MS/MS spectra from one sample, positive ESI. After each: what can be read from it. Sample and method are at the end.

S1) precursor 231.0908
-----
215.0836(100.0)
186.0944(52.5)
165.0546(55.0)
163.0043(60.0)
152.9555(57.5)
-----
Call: No confident match or formula. RT = 1.8 min

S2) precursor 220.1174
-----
220.1178(100.0) "C9H18NO5+ precursor"
203.1116(1.5)
202.1065(21.7) "C9H16NO4+ (loss of H2O)"
185.0969(1.5)
184.0957(12.6) "C9H14NO3+ (loss of 2 H2O)"
174.1145(1.8)
160.0996(4.1)
142.0863(2.3) "C7H12NO2+ (loss of C2H6O3)"
125.0650(1.9)
116.0329(3.9)
113.0570(1.3)
98.0236(1.4) "C4H4NO2+ (loss of C5H14O3)"
95.0521(2.5)
90.0556(40.9) "C3H8NO2+ (loss of C6H10O3)"
-----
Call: Neutral formula C9H17NO5 ([M+H]+); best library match pantothenic acid, SMILES CC(C)(CO)C(O)C(=O)NCCC(=O)O. Class: Organooxygen compounds. RT = 1.8 min

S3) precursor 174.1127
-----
174.1128(10.1) "C8H16NO3+ precursor"
156.1233(6.4)
156.1015(9.3) "C8H14NO2+ (loss of H2O)"
155.1035(10.6)
149.9430(5.5)
144.9906(4.0)
132.1012(51.2) "C6H14NO2+ (loss of C2H2O)"
129.1096(3.7)
128.1065(100.0) "C7H14NO+ (loss of CH2O2)"
97.9880(5.3)
87.0976(5.5)
86.0966(56.7) "C5H12N+ (loss of C3H4O3)"
-----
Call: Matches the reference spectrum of N-acetyl-l-leucine. Formula C8H15NO3, ion [M+H]+, structure CC(=O)NC(CC(C)C)C(=O)O. Could also be N-Acetyl-D-allo-isoleucine (CCC(C)C(NC(C)=O)C(=O)O). (Carboxylic acids and derivatives). RT = 2.6 min

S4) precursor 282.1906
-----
282.1899(100.0) "C12H28NO6+ precursor"
266.1674(4.5)
265.1650(18.6) "C12H25O6+ (loss of NH3)"
221.1358(4.3)
207.1178(4.3)
177.1102(23.3)
166.0708(3.0) "C5H12NO5+ (loss of C7H16O)"
161.0308(3.5)
134.0905(3.4)
133.0857(28.6) "C6H13O3+ (loss of C6H15NO3)"
121.0837(3.4)
89.0593(36.6) "C4H9O2+ (loss of C8H19NO4)"
87.0433(6.9) "C4H7O2+ (loss of C8H21NO4)"
79.0554(3.4)
-----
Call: The ion is C12H28NO6+. RT = 2.7 min

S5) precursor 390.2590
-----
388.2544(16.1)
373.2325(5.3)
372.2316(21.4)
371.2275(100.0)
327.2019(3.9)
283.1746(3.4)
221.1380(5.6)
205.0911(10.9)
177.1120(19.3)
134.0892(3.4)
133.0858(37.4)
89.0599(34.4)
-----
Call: Unknown. RT = 2.7 min

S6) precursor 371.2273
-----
371.2274(100.0) "C16H35O9+ precursor"
327.2006(7.6) "C14H31O8+ (loss of C2H4O)"
283.1747(6.4) "C12H27O7+ (loss of C4H8O2)"
265.1641(4.9) "C12H25O6+ (loss of C4H10O3)"
239.1487(3.5)
221.1379(11.1) "C10H21O5+ (loss of C6H14O4)"
178.1158(3.5)
177.1120(47.9) "C8H17O4+ (loss of C8H18O5)"
134.0890(5.8)
133.0857(90.7) "C6H13O3+"
90.0629(3.6)
89.0598(76.2) "C4H9O2+"
-----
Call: The ion is C16H35O9+. Likely class: Organooxygen compounds. RT = 2.7 min

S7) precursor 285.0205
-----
285.0201(53.4) "C10H10ClN4O2S+ precursor"
157.0135(8.0)
156.0113(100.0) "C6H6NO2S+ (loss of C4H4ClN3)"
130.0158(3.4)
108.0448(25.4) "C6H6NO+ (loss of C4H4ClN3OS)"
92.0495(18.8) "C6H6N+ (loss of C4H4ClN3O2S)"
-----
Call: Best structure, with high confidence: Sulfachloropyridazine, Nc1ccc(S(=O)(=O)Nc2ccc(Cl)nn2)cc1 (C10H9ClN4O2S, [M+H]+). Likely class: Benzene and substituted derivatives. RT = 3.0 min.
Ranked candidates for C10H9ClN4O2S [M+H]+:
Sulfachloropyridazine, Nc1ccc(S(=O)(=O)Nc2ccc(Cl)nn2)cc1: 0.91
Sulfaclozine, Nc1ccc(S(=O)(=O)Nc2cncc(Cl)n2)cc1: 0.04
not listed: 0.05

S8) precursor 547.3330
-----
547.3329(100.0) "C24H51O13+ precursor"
503.3061(6.4) "C22H47O12+ (loss of C2H4O)"
353.2168(6.0) "C16H33O8+ (loss of C8H18O5)"
309.1910(9.4) "C14H29O7+"
265.1644(11.1) "C12H25O6+"
221.1380(20.5) "C10H21O5+"
178.1153(5.1)
177.1121(56.6) "C8H17O4+"
175.0961(5.4) "C8H15O4+"
134.0893(5.3)
133.0858(87.6) "C6H13O3+"
131.0708(5.3) "C6H11O3+"
89.0598(61.9) "C4H9O2+"
87.0443(5.6) "C4H7O2+"
-----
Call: The ion is C24H51O13+. Likely class: Organooxygen compounds. RT = 3.1 min

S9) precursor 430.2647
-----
430.2634(37.1) "C18H40NO10+ precursor"
428.2454(9.8)
416.2687(6.7)
414.2444(16.8)
413.2373(75.5) "C18H37O10+ (loss of NH3)"
413.1980(6.2)
384.2115(6.1)
369.2044(9.0)
177.1104(8.1)
134.0857(7.0)
133.0863(27.7) "C6H13O3+"
131.0702(11.9) "C6H11O3+"
89.0583(17.8)
87.0441(100.0) "C4H7O2+"
-----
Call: Likely formula C18H36O10 ([M+NH4]+, ion C18H40NO10+). RT = 3.1 min.
Ranked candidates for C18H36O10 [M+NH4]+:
CC(=O)OCCOCCOCCOCCOCCOCCOCCOCCO (in silico): 0.20
not listed: 0.80

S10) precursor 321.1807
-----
321.1800(100.0) "C17H25N2O4+ precursor"
304.1753(15.2)
303.1710(91.0) "C17H23N2O3+ (loss of H2O)"
293.1872(33.0) "C16H25N2O3+ (loss of CO)"
275.1750(34.3) "C16H23N2O2+ (loss of CH2O2)"
196.0966(51.2) "C10H14NO3+ (loss of C7H11NO)"
178.0862(48.3) "C10H12NO2+ (loss of C7H13NO2)"
169.1046(11.4)
168.1017(89.0) "C9H14NO2+ (loss of C8H11NO2)"
150.0908(48.9) "C9H12NO+ (loss of C8H13NO3)"
136.0760(24.2) "C8H10NO+ (loss of C9H15NO3)"
126.0908(27.0) "C7H12NO+ (loss of C10H13NO3)"
108.0811(21.4) "C7H10N+"
83.0856(10.0) "C6H11+"
-----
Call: The ion is C17H25N2O4+. RT = 3.6 min

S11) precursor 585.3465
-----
585.3522(17.5) "C27H53O13+ precursor"
567.3372(41.9) "C27H51O12+ (loss of H2O)"
435.2540(5.9)
347.2057(11.6) "C17H31O7+"
329.1915(5.3)
303.1799(16.9) "C15H27O6+"
259.1547(22.3) "C13H23O5+"
216.1283(15.4)
215.1273(100.0) "C11H19O4+"
197.1144(8.4)
159.1189(5.5)
133.0871(21.4)
89.0597(14.8) "C4H9O2+"
87.0460(6.8)
-----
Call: Likely formula C27H52O13 ([M+H]+, ion C27H53O13+). RT = 4.0 min.
Ranked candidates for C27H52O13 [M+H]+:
O=C(O)CCCCCCCC(=O)OCCOCCOCCOCCOCCOCCOCCOCCOCCO (in silico): 0.17
O=C(CCCCCCCC(=O)OCCOCCOCCOCCOCCO)OCCOCCOCCOCCO (in silico): 0.04
not listed: 0.79

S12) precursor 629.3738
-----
629.3751(12.9) "C29H57O14+ precursor"
612.3730(7.2)
611.3609(29.6) "C29H55O13+ (loss of H2O)"
435.2596(3.3)
347.2095(11.5)
304.1808(4.2)
303.1787(13.6) "C15H27O6+"
259.1514(9.8)
221.1417(3.5)
216.1309(6.2)
215.1275(100.0) "C11H19O4+"
177.1137(6.6)
133.0856(11.1) "C6H13O3+"
89.0584(5.9)
-----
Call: Likely formula C29H56O14 ([M+H]+, ion C29H57O14+). RT = 4.1 min.
Ranked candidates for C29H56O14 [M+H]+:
O=C(O)CCCCCCCC(=O)OCCOCCOCCOCCOCCOCCOCCOCCOCCOCCO (in silico): 0.20
not listed: 0.80

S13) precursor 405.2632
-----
387.2510(70.6) "C24H35O4+ (loss of H2O)"
370.2499(29.1) "C24H34O3+•"
369.2428(90.3) "C24H33O3+ (loss of 2 H2O)"
369.1998(15.4)
351.2299(55.0) "C24H31O2+ (loss of 3 H2O)"
341.2495(19.1)
324.2371(34.0)
323.2363(100.0) "C23H31O+ (loss of CH6O4)"
269.1422(24.8)
209.1312(21.0) "C16H17+ (loss of C8H20O5)"
209.1122(22.6)
171.1188(15.4)
157.1040(14.0)
145.1021(23.2)
-----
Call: The ion is C24H37O5+. Likely class: Steroids and steroid derivatives. RT = 4.1 min

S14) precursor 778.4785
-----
778.4810(100.0) "C35H72NO17+ precursor"
762.4485(3.1) "C34H68NO17+ (loss of CH4)"
761.4521(7.6) "C35H69O17+ (loss of NH3)"
743.4429(2.8) "C35H67O16+ (loss of H2O + NH3)"
391.2329(3.0) "C19H35O8+"
347.2066(4.9) "C17H31O7+"
303.1818(11.5) "C18H25NO3+•"
259.1525(11.3) "C13H23O5+"
241.1488(2.9)
216.1356(6.7)
215.1268(39.9) "C11H19O4+"
197.1186(4.0)
133.0870(12.4)
89.0594(4.5) "C4H9O2+"
-----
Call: The ion is C35H72NO17+. RT = 4.2 min

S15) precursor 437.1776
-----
437.1784(100.0) "C20H30NaO9+ precursor"
378.1571(5.7)
377.1591(25.5) "C20H25O7+ (loss of H5NaO2)"
317.1370(2.7)
243.1586(2.5) "C13H23O4+ (loss of C7H7NaO5)"
237.1480(2.0) "C14H21O3+"
236.1365(4.5)
235.1329(10.5) "C14H19O3+"
175.1117(10.2) "C12H15O+"
157.1034(2.0)
143.1055(4.0)
133.1005(2.5) "C10H13+"
131.0860(3.2) "C10H11+"
120.0884(2.4)
-----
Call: Likely formula C20H30O9 ([M+Na]+, ion C20H30NaO9+). Likely class: Carboxylic acids and derivatives. RT = 4.4 min.
Ranked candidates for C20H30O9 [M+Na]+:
C=C(CCOC(C)=O)CC1CC(OC(C)=O)C(OC(C)=O)C(CCOC(C)=O)O1: 0.11
CC(=O)OC(C)CC(CC(CC1CC2CC(CC(=O)O2)O1)OC(C)=O)OC(C)=O (in silico): 0.09
CC(=O)OC(C)CC(CC(CC1CC(OC(C)=O)C=CO1)OC(C)=O)OC(C)=O (in silico): 0.05
C=CC(CC(COC(C)=O)OC(C)=O)OC(C=C)CC(COC(C)=O)OC(C)=O: 0.04
not listed: 0.71

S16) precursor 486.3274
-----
486.3291(30.1) "C22H48NO10+ precursor"
470.3087(6.3)
469.2990(25.2) "C22H45O10+ (loss of NH3)"
430.3274(4.9)
187.1339(4.7)
177.1113(3.6)
144.1093(10.2)
143.1065(100.0) "C8H15O2+"
133.0858(3.7)
89.0603(5.2) "C4H9O2+"
-----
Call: Likely formula C22H44O10 ([M+NH4]+, ion C22H48NO10+). RT = 4.4 min.
Ranked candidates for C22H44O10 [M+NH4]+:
CCCCCC(=O)OCCOCCOCCOCCOCCOCCOCCOCCO: 0.45
not listed: 0.55

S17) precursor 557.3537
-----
557.3536(7.8) "C26H53O12+ precursor"
555.2842(9.9)
503.2801(5.8)
295.1523(5.3) "C16H23O5+"
232.1365(6.1)
221.1364(5.6)
214.1473(6.3)
213.1540(5.0)
177.1142(21.1)
151.1163(7.2)
143.1062(100.0) "C8H15O2+"
133.0846(9.5)
89.0599(22.3) "C4H9O2+"
87.0452(7.1)
-----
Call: The ion is C26H53O12+. RT = 4.5 min

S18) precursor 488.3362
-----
488.3348(100.0) "C29H46NO5+ precursor"
470.3249(10.5) "C29H44NO4+ (loss of H2O)"
429.3178(12.1)
428.3148(41.8) "C27H42NO3+ (loss of C2H4O2)"
412.3214(5.2) "C27H42NO2+ (loss of C2H4O3)"
411.3114(11.6)
410.3074(24.1)
381.2834(11.6)
272.2130(6.8) "C19H28O+•"
271.2046(32.4) "C19H27O+"
161.1328(15.6) "C12H17+"
135.0827(5.2)
133.0876(6.2)
121.1013(5.4) "C9H13+"
-----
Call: Likely formula C29H45NO5 ([M+H]+, ion C29H46NO5+). Likely class: Steroids and steroid derivatives. RT = 4.6 min

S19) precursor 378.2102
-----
319.1528(39.7)
302.1702(21.4)
301.1644(49.7) "C15H25O6+ (loss of C2H7NO2)"
241.1569(5.3)
240.1695(5.1)
238.1572(7.1)
237.1487(34.6) "C14H21O3+ (loss of C3H11NO5)"
181.1237(5.3)
177.1286(14.6)
122.1044(20.4)
121.1011(100.0) "C9H13+"
109.1047(4.9)
93.0705(28.3) "C7H9+"
79.0550(13.0) "C6H7+"
-----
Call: Likely formula C17H28O8 ([M+NH4]+, ion C17H32NO8+). RT = 4.7 min.
Ranked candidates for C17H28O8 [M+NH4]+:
[5-acetyloxy-3,3-bis(2-acetyloxyethyl)pentyl] acetate, CC(=O)OCCC(CCOC(C)=O)(CCOC(C)=O)CCOC(C)=O: 0.14
4,6,8-triacetyloxynonan-2-yl acetate, CC(=O)OC(C)CC(CC(CC(C)OC(C)=O)OC(C)=O)OC(C)=O: 0.11
[(2R,3R,4R,5S)-3,4,5-triacetyloxynonan-2-yl] acetate, CCCCC(OC(C)=O)C(OC(C)=O)C(OC(C)=O)C(C)OC(C)=O: 0.06
CC(=O)OCC(CCCCCC(COC(C)=O)OC(C)=O)OC(C)=O (in silico): 0.03
not listed: 0.66

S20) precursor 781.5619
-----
779.5178(7.3)
778.5124(10.4)
393.2912(4.0)
392.2883(30.6)
391.2832(100.0) "C24H39O4+"
374.2758(13.2)
373.2740(58.3) "C24H37O3+"
356.2620(7.2)
355.2635(31.1) "C24H35O2+"
337.2513(10.3) "C24H33O+"
310.2603(7.8)
309.2584(29.3) "C23H33+"
171.1375(13.8) "C10H19O2+"
145.1022(4.6)
-----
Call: The ion is C48H77O8+. Likely class: Steroids and steroid derivatives. RT = 5.2 min

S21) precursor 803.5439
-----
803.5432(14.1) "C48H76NaO8+ precursor"
415.2751(4.3)
414.2700(23.4)
413.2664(100.0)
409.3119(3.7)
392.2868(7.8)
391.2847(9.5) "C24H39O4+"
374.2732(4.6)
171.1374(3.8)
-----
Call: The ion is C48H76NaO8+. Likely class: Steroids and steroid derivatives. RT = 5.2 min

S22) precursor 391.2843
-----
391.2848(22.5) "C24H39O4+ precursor"
374.2778(25.6)
373.2737(100.0) "C24H37O3+ (loss of H2O)"
356.2667(19.6)
355.2634(91.5) "C24H35O2+ (loss of 2 H2O)"
337.2540(21.8) "C24H33O+ (loss of 3 H2O)"
327.2675(5.4) "C23H35O+ (loss of CH2O2 + H2O)"
310.2610(11.4)
309.2578(64.7) "C23H33+ (loss of CH6O4)"
215.1795(7.6) "C16H23+ (loss of C8H16O4)"
199.1471(7.9) "C15H19+ (loss of C9H20O4)"
149.1316(5.6) "C11H17+"
147.1168(5.0)
145.1016(18.2) "C11H13+"
-----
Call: 12-Ketolithocholic acid, C24H38O4, [M+H]+, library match (level 2). SMILES CC(CCC(=O)O)C1CCC2C3CCC4CC(O)CCC4(C)C3CC(=O)C12C. RT = 5.2 min

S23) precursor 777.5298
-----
391.2773(4.8)
390.2718(27.6)
389.2688(92.1) "C24H37O4+"
373.2677(3.6)
372.2610(26.7)
371.2582(100.0) "C24H35O3+"
353.2480(17.7) "C24H33O2+"
335.2369(5.5) "C24H31O+"
326.2560(9.8)
325.2525(43.3) "C23H33O+"
307.2400(5.7)
213.1643(3.6)
199.1485(4.8) "C15H19+"
147.1168(7.5) "C11H15+"
-----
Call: The ion is C48H73O8+. RT = 5.2 min

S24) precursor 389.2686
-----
389.2693(8.4) "C24H37O4+ precursor"
372.2617(23.9)
371.2580(100.0) "C24H35O3+ (loss of H2O)"
354.2496(3.6)
353.2475(17.3) "C24H33O2+ (loss of 2 H2O)"
335.2362(6.3) "C24H31O+ (loss of 3 H2O)"
326.2552(8.1)
325.2521(40.4) "C23H33O+ (loss of CH2O2 + H2O)"
307.2430(5.0) "C23H31+ (loss of CH6O4)"
213.1647(4.0)
199.1482(4.3) "C15H19+ (loss of C9H18O4)"
161.1330(3.2)
147.1166(11.3) "C11H15+"
145.1012(6.2) "C11H13+"
-----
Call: The ion is C24H37O4+. Likely class: Steroids and steroid derivatives. RT = 5.3 min

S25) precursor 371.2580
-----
371.2585(100.0) "C24H35O3+ precursor"
354.2484(8.7)
353.2498(25.8)
335.2369(10.2) "C24H31O+ (loss of 2 H2O)"
326.2554(14.1)
325.2534(66.5) "C23H33O+ (loss of CH2O2)"
307.2421(14.2) "C23H31+ (loss of CH2O2 + H2O)"
213.1633(6.5) "C16H21+ (loss of C8H14O3)"
211.1506(7.0)
199.1484(10.6) "C15H19+ (loss of C9H16O3)"
161.1317(9.3) "C12H17+"
147.1175(32.1) "C11H15+"
145.1019(16.2) "C11H13+"
119.0863(5.7) "C9H11+"
-----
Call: The ion is C24H35O3+. Possibly an in-source product of S23. RT = 5.3 min

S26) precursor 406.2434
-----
330.1994(5.0)
329.1946(43.0) "C17H29O6+ (loss of C2H7NO2)"
327.2149(5.4) "C18H31O5+ (loss of CH5NO3)"
269.1725(12.5)
209.1573(5.5)
150.1345(10.8)
149.1322(100.0) "C11H17+"
121.0997(6.7)
107.0856(17.7) "C8H11+"
93.0706(5.3) "C7H9+"
81.0707(4.8) "C6H9+"
-----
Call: Likely formula C19H32O8 ([M+NH4]+, ion C19H36NO8+). Likely class: Carboxylic acids and derivatives. RT = 5.3 min

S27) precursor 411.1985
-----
411.1988(100.0) "C19H32NaO8+ precursor"
409.2191(7.6)
405.1627(1.4)
352.1794(3.1)
351.1782(17.3) "C17H28NaO6+ (loss of C2H4O2)"
291.1610(3.4)
231.1365(1.5) "C13H20NaO2+ (loss of C6H12O6)"
171.1135(1.5)
150.1377(2.9)
149.1331(19.9) "C11H17+"
121.1014(3.5) "C9H13+"
107.0867(5.0)
93.0705(3.8) "C7H9+"
79.0544(1.6) "C6H7+"
-----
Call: Likely formula C19H32O8 ([M+Na]+, ion C19H32NaO8+). Likely class: Carboxylic acids and derivatives. RT = 5.4 min

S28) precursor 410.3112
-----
393.2844(12.2) "C20H41O7+ (loss of NH3)"
200.1723(10.6)
199.1692(100.0) "C12H23O2+"
-----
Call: Likely formula C20H40O7 ([M+NH4]+, ion C20H44NO7+). Likely class: Fatty Acyls. RT = 5.7 min.
Ranked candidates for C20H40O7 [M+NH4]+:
CCCCCCCCCC(=O)OCCOCCOCCOCCOCCO: 0.41
not listed: 0.59

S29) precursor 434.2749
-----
358.2332(12.4)
357.2267(75.4) "C19H33O6+ (loss of C2H7NO2)"
355.2457(9.6) "C20H35O5+ (loss of CH5NO3)"
298.2100(13.8)
297.2071(62.1) "C17H29O4+ (loss of C4H11NO4)"
237.1854(26.7) "C15H25O2+ (loss of C6H15NO6)"
178.1676(15.0)
177.1635(100.0) "C13H21+"
149.1334(10.3)
135.1180(30.7)
121.1002(20.8) "C9H13+"
107.0867(17.3)
95.0854(29.5) "C7H11+"
81.0703(9.9) "C6H9+"
-----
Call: Likely formula C21H36O8 ([M+NH4]+, ion C21H40NO8+). Likely class: Carboxylic acids and derivatives. RT = 5.8 min.
Ranked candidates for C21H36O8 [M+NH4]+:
[7-acetyloxy-4,4-bis(3-acetyloxypropyl)heptyl] acetate, CC(=O)OCCCC(CCCOC(C)=O)(CCCOC(C)=O)CCCOC(C)=O: 0.08
[(2S,3S,4R)-2,3,4-triacetyloxytridecyl] acetate, CCCCCCCCCC(OC(C)=O)C(OC(C)=O)C(COC(C)=O)OC(C)=O: 0.05
not listed: 0.87

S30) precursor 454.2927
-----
454.2928(58.0) "C21H45NO7P+ precursor"
437.2846(5.2)
436.2819(20.9) "C21H43NO6P+ (loss of H2O)"
393.2410(8.3) "C19H38O6P+ (loss of C2H7NO)"
314.2766(22.0)
313.2737(100.0) "C19H37O3+ (loss of C2H8NO4P)"
282.2805(11.4)
216.0635(7.5) "C5H15NO6P+"
-----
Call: LPE 16:0, C21H44NO7P, [M+H]+; lysophosphatidylethanolamine by its class-specific fragments. RT = 5.9 min

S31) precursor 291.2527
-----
175.1211(3.1)
152.1000(10.5)
151.0963(100.0) "C6H15O4+ (loss of C10H20)"
133.0874(16.8)
128.0678(3.1)
89.0594(81.6)
86.0982(4.0)
85.1010(10.9) "C6H13+"
-----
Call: Likely formula C16H34O4 ([M+H]+, ion C16H35O4+). Likely class: Organooxygen compounds. RT = 5.9 min.
Ranked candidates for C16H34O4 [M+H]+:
2-[2-(2-decoxyethoxy)ethoxy]ethanol, CCCCCCCCCCOCCOCCOCCO: 0.30
2-[2-[2-(8-methylnonoxy)ethoxy]ethoxy]ethanol, CC(C)CCCCCCCOCCOCCOCCO: 0.16
2-[2-[2-(7-methylnonoxy)ethoxy]ethoxy]ethanol, CCC(C)CCCCCCOCCOCCOCCO: 0.06
2-[2-[2-(3-methylnonoxy)ethoxy]ethoxy]ethanol, CCCCCCC(C)CCOCCOCCOCCO: 0.06
not listed: 0.42

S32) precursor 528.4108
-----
528.4108(100.0) "C26H58NO9+ precursor"
526.2687(20.3)
525.2675(41.1)
512.3881(23.0)
511.3854(73.8) "C26H55O9+ (loss of NH3)"
466.2455(6.6)
465.2437(5.4)
371.2293(16.8) "C16H35O9+ (loss of C10H23N)"
229.2147(5.5)
221.1394(9.6)
177.1127(15.6) "C8H17O4+"
133.0855(25.7) "C6H13O3+"
89.0599(28.6) "C4H9O2+"
85.1016(11.1) "C6H13+"
-----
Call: Likely formula C26H54O9 ([M+NH4]+, ion C26H58NO9+). RT = 6.0 min.
Ranked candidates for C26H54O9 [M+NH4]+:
CCCCCCCCCCOCCOCCOCCOCCOCCOCCOCCOCCO: 0.45
CC(C)CCCCCCCOCCOCCOCCOCCOCCOCCOCCOCCO: 0.05
CCCCCC(CCC)COCCOCCOCCOCCOCCOCCOCCOCCO: 0.04
not listed: 0.46

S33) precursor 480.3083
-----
480.3094(79.7) "C23H47NO7P+ precursor"
463.3036(10.2)
462.3000(15.8) "C23H45NO6P+ (loss of H2O)"
419.2539(11.4) "C21H40O6P+ (loss of C2H7NO)"
340.2914(32.1)
339.2888(100.0) "C21H39O3+ (loss of C2H8NO4P)"
308.2934(9.8) "C20H38NO+ (loss of C3H9O6P)"
265.2567(4.4)
216.0618(4.2)
198.0512(5.5)
177.1631(3.1)
165.0906(14.2) "C10H13O2+"
155.0096(7.6) "C3H8O5P+"
95.0862(3.4)
-----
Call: LPE 18:1, C23H46NO7P, [M+H]+; lysophosphatidylethanolamine by its class-specific fragments. RT = 6.0 min

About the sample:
Organism: Homo sapiens
Acquired on: maXis impact HD
Method: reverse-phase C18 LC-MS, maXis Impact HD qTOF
Material: stool (fecal swab)
Extract: 90% ethanol-water
Dataset: American Gut Phase 1 - Metabolomics
